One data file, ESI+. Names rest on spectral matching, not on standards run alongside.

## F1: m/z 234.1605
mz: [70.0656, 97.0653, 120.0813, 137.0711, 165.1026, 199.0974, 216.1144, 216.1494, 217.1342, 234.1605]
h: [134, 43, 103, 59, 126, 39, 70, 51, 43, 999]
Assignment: Fragment formulas: 165.1026 C9H13N2O+, 137.0711 C7H9N2O+, 120.0813 C8H10N+, 70.0656 C4H8N+. Ion C13H20N3O+, likely [M+H]+ of C13H19N3O; structure open. (p = 0.82). tR 0.8 min.

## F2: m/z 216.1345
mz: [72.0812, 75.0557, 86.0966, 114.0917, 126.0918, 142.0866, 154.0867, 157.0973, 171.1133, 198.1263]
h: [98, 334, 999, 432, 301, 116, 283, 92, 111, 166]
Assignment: Peaks explained: 114.0917 C6H12NO+, 86.0966 C5H12N+. Ion C9H18N3O3+, likely [M+H]+ of C9H17N3O3; structure open. Likely class: Carboxylic acids and derivatives. (p = 0.75). tR 0.9 min.
Possible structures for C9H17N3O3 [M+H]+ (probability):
  N-(2-amino-2-oxoethyl)-2-formamido-4-methylpentanamide, CC(C)CC(NC=O)C(=O)NCC(N)=O 0.07
  CCC(C)C(NC=O)C(=O)NCC(N)=O (in silico) 0.06
  other 0.87

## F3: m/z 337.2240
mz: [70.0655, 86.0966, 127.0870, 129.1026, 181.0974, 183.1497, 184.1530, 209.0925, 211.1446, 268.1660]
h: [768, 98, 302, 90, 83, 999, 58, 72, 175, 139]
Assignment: Tentative composition C17H29N4O3+. This ion alone may not settle the call. (p = 0.68). tR 2.2 min.

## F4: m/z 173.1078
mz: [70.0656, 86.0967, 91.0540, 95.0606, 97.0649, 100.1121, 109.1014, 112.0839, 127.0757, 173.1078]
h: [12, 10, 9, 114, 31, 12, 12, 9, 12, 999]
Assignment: Ion formula C11H13N2+; adduct and structure open. (p = 0.96). tR 2.3 min.

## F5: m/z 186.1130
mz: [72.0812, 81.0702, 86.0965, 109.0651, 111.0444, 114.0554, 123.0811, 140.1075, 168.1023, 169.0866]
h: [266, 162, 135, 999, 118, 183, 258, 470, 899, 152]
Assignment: Fragment formulas: 168.1023 C9H14NO2+, 140.1075 C8H14NO+, 109.0651 C7H9O+. Ion C9H16NO3+, likely [M+H]+ of C9H15NO3; structure open. (p = 0.83). tR 2.5 min.
Possible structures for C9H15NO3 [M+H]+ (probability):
  2-[1-(2-amino-2-oxoethyl)cyclopentyl]acetic acid, NC(=O)CC1(CC(=O)O)CCCC1 0.15
  other 0.85

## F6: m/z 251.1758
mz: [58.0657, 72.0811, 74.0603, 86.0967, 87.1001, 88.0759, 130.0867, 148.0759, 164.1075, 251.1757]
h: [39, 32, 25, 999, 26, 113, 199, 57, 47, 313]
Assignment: Fragment formulas: 164.1075 C10H14NO+, 148.0759 C9H10NO+, 130.0867 C6H12NO2+, 88.0759 C4H10NO+, 86.0967 C5H12N+, 58.0657 C3H8N+. [M+H]+, C14H22N2O2, C(C)[N+]([O-])(CC)CC(=O)Nc1c(C)cccc1C, Lidocaine-N-Oxide [level 2]. Belongs to Organic acids and derivatives > Carboxylic acids and derivatives. tR 2.6 min.

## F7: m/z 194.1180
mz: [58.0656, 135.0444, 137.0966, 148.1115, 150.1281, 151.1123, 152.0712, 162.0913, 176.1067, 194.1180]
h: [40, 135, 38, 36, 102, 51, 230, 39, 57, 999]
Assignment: Peaks explained: 176.1067 C11H14NO+, 152.0712 C8H10NO2+, 151.1123 C10H15O+, 150.1281 C10H16N+, 135.0444 C8H7O2+, 58.0656 C3H8N+. Ion formula C11H16NO2+; adduct and structure open. (p = 0.99). tR 3.4 min.

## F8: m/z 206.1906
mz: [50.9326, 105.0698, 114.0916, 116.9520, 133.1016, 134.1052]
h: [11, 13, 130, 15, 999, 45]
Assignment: Ion formula C14H24N+; adduct and structure open. (p = 1.00). tR 3.6 min.

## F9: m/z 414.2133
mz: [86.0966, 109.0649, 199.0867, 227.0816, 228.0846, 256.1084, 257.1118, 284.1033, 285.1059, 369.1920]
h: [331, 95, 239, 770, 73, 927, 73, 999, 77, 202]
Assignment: Fragment formulas: 284.1033 C15H14N3O3+, 256.1084 C14H14N3O2+. Ion formula C21H28N5O4+; adduct and structure open. Likely class: Carboxylic acids and derivatives. (p = 0.99). tR 3.7 min.

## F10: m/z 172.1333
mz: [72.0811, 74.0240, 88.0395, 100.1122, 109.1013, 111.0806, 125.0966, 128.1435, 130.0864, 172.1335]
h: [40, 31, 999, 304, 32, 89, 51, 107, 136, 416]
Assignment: Peaks explained: 130.0864 C6H12NO2+, 128.1435 C8H18N+, 125.0966 C8H13O+, 111.0806 C7H11O+, 100.1122 C6H14N+, 88.0395 C3H6NO2+. Ion C9H18NO2+, likely [M+H]+ of C9H17NO2; structure open. (p = 0.78). tR 3.8 min.

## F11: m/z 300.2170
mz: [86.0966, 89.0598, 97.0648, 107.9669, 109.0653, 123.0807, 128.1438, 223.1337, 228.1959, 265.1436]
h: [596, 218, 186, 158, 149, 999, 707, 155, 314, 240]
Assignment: Fragments: 228.1959 C13H26NO2+, 223.1337 C13H19O3+, 128.1438 C8H18N+, 123.0807 C8H11O+, 97.0648 C6H9O+, 86.0966 C5H12N+. Ion formula C16H30NO4+; adduct and structure open. (p = 0.91). tR 4.4 min.

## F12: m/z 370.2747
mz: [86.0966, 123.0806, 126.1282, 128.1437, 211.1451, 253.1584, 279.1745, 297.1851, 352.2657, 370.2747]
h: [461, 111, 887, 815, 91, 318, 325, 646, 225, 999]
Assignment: Assigned ions: 352.2657 C24H34NO+, 297.1851 C20H25O2+, 253.1584 C18H21O+, 128.1437 C8H18N+, 126.1282 C8H16N+, 86.0966 C5H12N+. Tentative composition C24H36NO2+. (p = 0.76). tR 4.4 min.

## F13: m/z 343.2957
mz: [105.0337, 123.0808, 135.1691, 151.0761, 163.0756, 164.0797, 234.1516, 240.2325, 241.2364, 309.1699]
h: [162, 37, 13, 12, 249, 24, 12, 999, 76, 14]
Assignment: Assigned ions: 240.2325 C15H30NO+, 163.0756 C10H11O2+, 105.0337 C7H5O+. Ion formula C19H39N2O3+; adduct and structure open. Likely class: Carboxylic acids and derivatives. (p = 1.00). tR 4.5 min.

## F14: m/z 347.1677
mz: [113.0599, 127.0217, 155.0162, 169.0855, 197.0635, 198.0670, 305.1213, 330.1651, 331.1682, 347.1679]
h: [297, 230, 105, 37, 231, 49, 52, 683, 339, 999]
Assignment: Not annotated. tR 4.5 min.

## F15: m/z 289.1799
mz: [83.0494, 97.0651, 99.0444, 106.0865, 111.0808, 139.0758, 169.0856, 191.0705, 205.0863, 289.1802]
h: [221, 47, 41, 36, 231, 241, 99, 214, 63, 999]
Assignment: Ion formula C18H25O3+; adduct and structure open. (p = 0.99). tR 5.2 min.

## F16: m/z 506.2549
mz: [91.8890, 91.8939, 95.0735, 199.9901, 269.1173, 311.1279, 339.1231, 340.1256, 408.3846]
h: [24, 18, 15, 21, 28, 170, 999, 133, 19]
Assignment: Unassigned. tR 6.0 min.

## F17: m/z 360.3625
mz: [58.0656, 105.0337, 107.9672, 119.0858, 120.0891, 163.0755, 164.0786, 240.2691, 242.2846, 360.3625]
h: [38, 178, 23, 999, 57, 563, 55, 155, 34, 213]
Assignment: Peaks explained: 240.2691 C16H34N+, 119.0858 C9H11+. Ion C25H46N+, likely [M]+ of C25H46N; structure open. Likely class: Benzene and substituted derivatives. (p = 0.97). tR 6.3 min.
Possible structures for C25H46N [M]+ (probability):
  (4-ethylphenyl)methyl-dimethyl-tetradecylazanium, CCCCCCCCCCCCCC[N+](C)(C)Cc1ccc(CC)cc1 0.47
  other 0.53

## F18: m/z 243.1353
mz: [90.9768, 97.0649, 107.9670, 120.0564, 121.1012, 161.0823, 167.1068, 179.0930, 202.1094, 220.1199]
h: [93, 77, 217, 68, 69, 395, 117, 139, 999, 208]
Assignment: Ion formula C12H15N6+; adduct and structure open. This ion alone may not settle the call. (p = 0.98). tR 9.5 min.

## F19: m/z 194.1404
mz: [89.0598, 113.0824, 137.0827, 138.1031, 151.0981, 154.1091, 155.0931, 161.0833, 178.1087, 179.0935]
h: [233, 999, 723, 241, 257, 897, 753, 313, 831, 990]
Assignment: Ion formula C9H16N5+; adduct and structure open. This ion alone may not settle the call. (p = 0.98). tR 10.4 min.

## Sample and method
Species: Homo sapiens
Acquired on: Q Exactive
Method: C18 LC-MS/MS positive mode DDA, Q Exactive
Material: tooth crown (enamel and dentin)
Treatment: hydrogen peroxide bleaching
Project: phase 3 300 human teeth samples
